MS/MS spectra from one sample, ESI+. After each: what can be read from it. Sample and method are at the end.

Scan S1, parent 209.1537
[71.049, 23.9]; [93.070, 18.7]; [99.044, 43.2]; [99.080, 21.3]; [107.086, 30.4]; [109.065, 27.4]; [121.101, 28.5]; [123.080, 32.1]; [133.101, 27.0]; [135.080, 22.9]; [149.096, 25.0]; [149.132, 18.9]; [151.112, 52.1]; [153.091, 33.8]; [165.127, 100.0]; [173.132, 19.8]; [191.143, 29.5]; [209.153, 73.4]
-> Composition C13H21O2+; not identified further. It comes off at 219 s.
Peaks:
m/z 71.049 C4H7O+ (C9H14O lost)
m/z 93.070 C7H9+ (C6H12O2 lost)
m/z 99.044 C5H7O2+ (C8H14 lost)
m/z 99.080 C6H11O+ (C7H10O lost)
m/z 107.086 C8H11+ (C5H10O2 lost)
m/z 109.065 C7H9O+ (C6H12O lost)
m/z 123.080 C8H11O+ (C5H10O lost)
m/z 135.080 C9H11O+ (C4H10O lost)
m/z 149.096 C10H13O+ (C3H8O lost)
m/z 149.132 C11H17+ (C2H4O2 lost)
m/z 151.112 C10H15O+ (C3H6O lost)
m/z 153.091 C9H13O2+ (C4H8 lost)
m/z 165.127 C11H17O+ (C2H4O lost)
m/z 173.132 C13H17+ (2 H2O lost)
m/z 191.143 C13H19O+ (H2O lost)
m/z 209.153 C13H21O2+ precursor

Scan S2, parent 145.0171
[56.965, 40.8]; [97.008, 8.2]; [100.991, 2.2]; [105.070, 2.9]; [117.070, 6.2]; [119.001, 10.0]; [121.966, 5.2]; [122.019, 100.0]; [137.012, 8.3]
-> No annotation. It comes off at 208 s.

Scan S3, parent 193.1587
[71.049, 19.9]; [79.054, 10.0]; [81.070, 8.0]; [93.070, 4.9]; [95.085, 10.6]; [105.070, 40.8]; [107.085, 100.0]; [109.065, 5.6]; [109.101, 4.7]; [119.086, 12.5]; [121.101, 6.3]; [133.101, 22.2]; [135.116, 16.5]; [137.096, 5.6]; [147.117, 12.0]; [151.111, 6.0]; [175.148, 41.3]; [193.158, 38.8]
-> Composition C13H21O+; not identified further. It comes off at 210 s.
Peaks:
m/z 71.049 C4H7O+ (C9H14 lost)
m/z 79.054 C6H7+ (C7H14O lost)
m/z 81.070 C6H9+ (C7H12O lost)
m/z 93.070 C7H9+ (C6H12O lost)
m/z 95.085 C7H11+ (C6H10O lost)
m/z 105.070 C8H9+ (C5H12O lost)
m/z 107.085 C8H11+ (C5H10O lost)
m/z 109.065 C7H9O+ (C6H12 lost)
m/z 109.101 C8H13+ (C5H8O lost)
m/z 119.086 C9H11+ (C4H10O lost)
m/z 135.116 C10H15+ (C3H6O lost)
m/z 137.096 C9H13O+ (C4H8 lost)
m/z 147.117 C11H15+ (C2H6O lost)
m/z 151.111 C10H15O+ (C3H6 lost)
m/z 175.148 C13H19+ (H2O lost)
m/z 193.158 C13H21O+ precursor

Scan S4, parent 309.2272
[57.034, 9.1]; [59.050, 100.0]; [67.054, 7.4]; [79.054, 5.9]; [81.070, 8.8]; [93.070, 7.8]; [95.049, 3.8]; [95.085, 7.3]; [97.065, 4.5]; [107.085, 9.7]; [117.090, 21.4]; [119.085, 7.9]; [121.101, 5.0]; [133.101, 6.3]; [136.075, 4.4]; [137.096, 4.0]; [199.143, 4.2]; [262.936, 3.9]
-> Likely formula C15H32O6 ([M+H]+, ion C15H33O6+). It comes off at 208 s.
Possible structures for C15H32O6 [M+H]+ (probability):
0.28 PPG (5), CC(O)COC(C)COC(C)COC(C)COC(C)CO
0.08 CC(O)COCC(C)OC(C)COCC(C)OC(C)CO
0.04 CC(O)COC(C)COCC(C)OCC(C)OCC(C)O
0.03 OCCCOCCCOCCCOCCCOCCCO
0.57 something else
Peaks:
m/z 57.034 C3H5O+
m/z 59.050 C3H7O+
m/z 67.054 C5H7+
m/z 79.054 C6H7+
m/z 81.070 C6H9+
m/z 93.070 C7H9+
m/z 95.085 C7H11+
m/z 97.065 C6H9O+
m/z 107.085 C8H11+
m/z 117.090 C6H13O2+ (C9H20O4 lost)
m/z 119.085 C9H11+ (C6H22O6 lost)
m/z 137.096 C9H13O+ (C6H20O5 lost)

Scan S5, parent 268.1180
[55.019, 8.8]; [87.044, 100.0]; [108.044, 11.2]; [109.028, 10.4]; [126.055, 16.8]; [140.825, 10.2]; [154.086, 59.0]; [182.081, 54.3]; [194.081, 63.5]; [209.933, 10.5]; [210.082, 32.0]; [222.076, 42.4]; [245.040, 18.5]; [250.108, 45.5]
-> No confident match or formula. It comes off at 203 s.

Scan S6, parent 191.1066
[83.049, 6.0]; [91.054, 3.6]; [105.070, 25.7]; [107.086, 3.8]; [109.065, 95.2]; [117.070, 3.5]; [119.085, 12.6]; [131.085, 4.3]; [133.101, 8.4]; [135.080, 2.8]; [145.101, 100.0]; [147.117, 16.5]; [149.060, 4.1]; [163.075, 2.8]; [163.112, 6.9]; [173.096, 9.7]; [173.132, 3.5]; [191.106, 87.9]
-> Composition C12H15O2+; not identified further. It comes off at 211 s.
Peaks:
m/z 83.049 C5H7O+ (C7H8O lost)
m/z 105.070 C8H9+ (C4H6O2 lost)
m/z 109.065 C7H9O+ (C5H6O lost)
m/z 119.085 C9H11+ (C3H4O2 lost)
m/z 131.085 C10H11+ (C2H4O2 lost)
m/z 145.101 C11H13+ (CH2O2 lost)
m/z 147.117 C11H15+ (CO2 lost)
m/z 149.060 C9H9O2+ (C3H6 lost)
m/z 163.112 C11H15O+ (CO lost)
m/z 173.096 C12H13O+ (H2O lost)
m/z 191.106 C12H15O2+ precursor

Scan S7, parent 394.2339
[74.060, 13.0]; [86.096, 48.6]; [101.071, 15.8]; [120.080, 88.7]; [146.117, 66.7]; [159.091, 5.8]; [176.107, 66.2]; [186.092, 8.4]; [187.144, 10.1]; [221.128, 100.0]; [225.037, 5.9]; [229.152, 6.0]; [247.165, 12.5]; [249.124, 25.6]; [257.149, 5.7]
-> Likely formula C20H31N3O5 ([M+H]+, ion C20H32N3O5+). It comes off at 213 s.
Possible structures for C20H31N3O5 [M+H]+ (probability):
0.15 COC(=O)C(CC(C)C)NC(=O)C(Cc1ccccc1)NC(=O)C(N)C(C)O (in silico)
0.06 CCC(C)C(NC(=O)C(Cc1ccccc1)NC(=O)C(N)C(C)O)C(=O)OC (in silico)
0.79 something else
Peaks:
m/z 74.060 C3H8NO+
m/z 86.096 C5H12N+
m/z 101.071 C4H9N2O+
m/z 120.080 C8H10N+
m/z 146.117 C7H16NO2+
m/z 159.091 C10H11N2+
m/z 176.107 C11H14NO+
m/z 186.092 C12H12NO+
m/z 187.144 C9H19N2O2+
m/z 221.128 C12H17N2O2+ (C8H15NO3 lost)
m/z 247.165 C11H23N2O4+ (C9H9NO lost)
m/z 249.124 C13H17N2O3+ (C7H15NO2 lost)
m/z 257.149 C12H21N2O4+ (C8H11NO lost)

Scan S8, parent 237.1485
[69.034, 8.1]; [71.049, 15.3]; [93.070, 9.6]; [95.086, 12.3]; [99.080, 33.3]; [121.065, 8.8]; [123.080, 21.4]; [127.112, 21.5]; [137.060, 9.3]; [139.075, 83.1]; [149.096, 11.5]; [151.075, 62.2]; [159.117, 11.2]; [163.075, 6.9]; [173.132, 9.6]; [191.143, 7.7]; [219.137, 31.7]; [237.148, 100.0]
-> Composition C14H21O3+; not identified further. It comes off at 220 s.
Peaks:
m/z 69.034 C4H5O+ (C10H16O2 lost)
m/z 71.049 C4H7O+ (C10H14O2 lost)
m/z 93.070 C7H9+ (C7H12O3 lost)
m/z 95.086 C7H11+ (C7H10O3 lost)
m/z 99.080 C6H11O+ (C8H10O2 lost)
m/z 121.065 C8H9O+ (C6H12O2 lost)
m/z 123.080 C8H11O+ (C6H10O2 lost)
m/z 127.112 C8H15O+ (C6H6O2 lost)
m/z 137.060 C8H9O2+ (C6H12O lost)
m/z 139.075 C8H11O2+ (C6H10O lost)
m/z 149.096 C10H13O+ (C4H8O2 lost)
m/z 151.075 C9H11O2+ (C5H10O lost)
m/z 159.117 C12H15+ (C2H6O3 lost)
m/z 163.075 C10H11O2+ (C4H10O lost)
m/z 173.132 C13H17+ (CH2O2 + H2O lost)
m/z 191.143 C13H19O+ (CH2O2 lost)
m/z 219.137 C14H19O2+ (H2O lost)
m/z 237.148 C14H21O3+ precursor

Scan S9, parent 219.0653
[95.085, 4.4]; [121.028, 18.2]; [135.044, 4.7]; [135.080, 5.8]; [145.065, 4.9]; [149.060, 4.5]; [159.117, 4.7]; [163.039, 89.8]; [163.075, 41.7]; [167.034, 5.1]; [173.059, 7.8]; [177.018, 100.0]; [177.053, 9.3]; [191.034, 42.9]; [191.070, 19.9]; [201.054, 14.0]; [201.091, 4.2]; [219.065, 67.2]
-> Composition C12H11O4+; not identified further. It comes off at 204 s.
Peaks:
m/z 121.028 C7H5O2+ (C5H6O2 lost)
m/z 135.044 C8H7O2+ (C4H4O2 lost)
m/z 135.080 C9H11O+ (C3O3 lost)
m/z 145.065 C10H9O+ (C2H2O3 lost)
m/z 149.060 C9H9O2+ (C3H2O2 lost)
m/z 163.039 C9H7O3+ (C3H4O lost)
m/z 163.075 C10H11O2+ (C2O2 lost)
m/z 167.034 C8H7O4+ (C4H4 lost)
m/z 173.059 C11H9O2+ (CH2O2 lost)
m/z 177.018 C9H5O4+ (C3H6 lost)
m/z 191.034 C10H7O4+ (C2H4 lost)
m/z 191.070 C11H11O3+ (CO lost)
m/z 201.054 C12H9O3+ (H2O lost)
m/z 219.065 C12H11O4+ precursor

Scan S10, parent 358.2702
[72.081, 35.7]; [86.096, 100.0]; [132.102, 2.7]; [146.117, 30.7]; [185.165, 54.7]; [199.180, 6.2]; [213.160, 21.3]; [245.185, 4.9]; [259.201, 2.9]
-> Likely formula C18H35N3O4 ([M+H]+, ion C18H36N3O4+). It comes off at 214 s.
Peaks:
m/z 72.081 C4H10N+
m/z 86.096 C5H12N+
m/z 146.117 C7H16NO2+
m/z 185.165 C10H21N2O+ (C8H15NO3 lost)
m/z 199.180 C11H23N2O+ (C7H13NO3 lost)
m/z 213.160 C11H21N2O2+ (C7H15NO2 lost)
m/z 245.185 C12H25N2O3+ (C6H11NO lost)

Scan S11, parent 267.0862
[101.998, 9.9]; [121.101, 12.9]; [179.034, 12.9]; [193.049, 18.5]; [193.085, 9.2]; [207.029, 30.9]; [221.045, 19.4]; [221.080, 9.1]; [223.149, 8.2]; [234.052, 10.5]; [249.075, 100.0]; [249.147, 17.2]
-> Likely formula C13H14O6 ([M+H]+, ion C13H15O6+). It comes off at 210 s.
Possible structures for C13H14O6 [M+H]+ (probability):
0.07 COc1cc(O)c2c(=O)oc(CC(C)O)cc2c1O (in silico)
0.05 COc1c(O)cc(O)c2c(=O)oc(CC(C)O)cc12
0.05 Botryosphaerin A, COc1cc2cc(CC(C)O)oc(=O)c2c(O)c1O
0.83 something else
Peaks:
m/z 179.034 C9H7O4+ (C4H8O2 lost)
m/z 193.049 C10H9O4+ (C3H6O2 lost)
m/z 193.085 C11H13O3+ (C2H2O3 lost)
m/z 207.029 C10H7O5+ (C3H8O lost)
m/z 221.045 C11H9O5+ (C2H6O lost)
m/z 221.080 C12H13O4+ (CH2O2 lost)
m/z 234.052 C12H10O5+•
m/z 249.075 C13H13O5+ (H2O lost)

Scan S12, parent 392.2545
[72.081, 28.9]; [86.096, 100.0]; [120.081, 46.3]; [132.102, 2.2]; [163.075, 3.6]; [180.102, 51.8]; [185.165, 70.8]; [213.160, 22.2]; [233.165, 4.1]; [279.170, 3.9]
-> Likely formula C21H33N3O4 ([M+H]+, ion C21H34N3O4+). Likely class: Polypeptides. It comes off at 222 s.
Peaks:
m/z 72.081 C4H10N+
m/z 86.096 C5H12N+
m/z 120.081 C8H10N+
m/z 180.102 C10H14NO2+
m/z 185.165 C10H21N2O+
m/z 213.160 C11H21N2O2+ (C10H13NO2 lost)
m/z 233.165 C14H21N2O+ (C7H13NO3 lost)

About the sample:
Source given for the study: environmental samples
Acquired on: Q Exactive
Method: C18 reversed-phase, positive mode, Q Exactive DDA
Project: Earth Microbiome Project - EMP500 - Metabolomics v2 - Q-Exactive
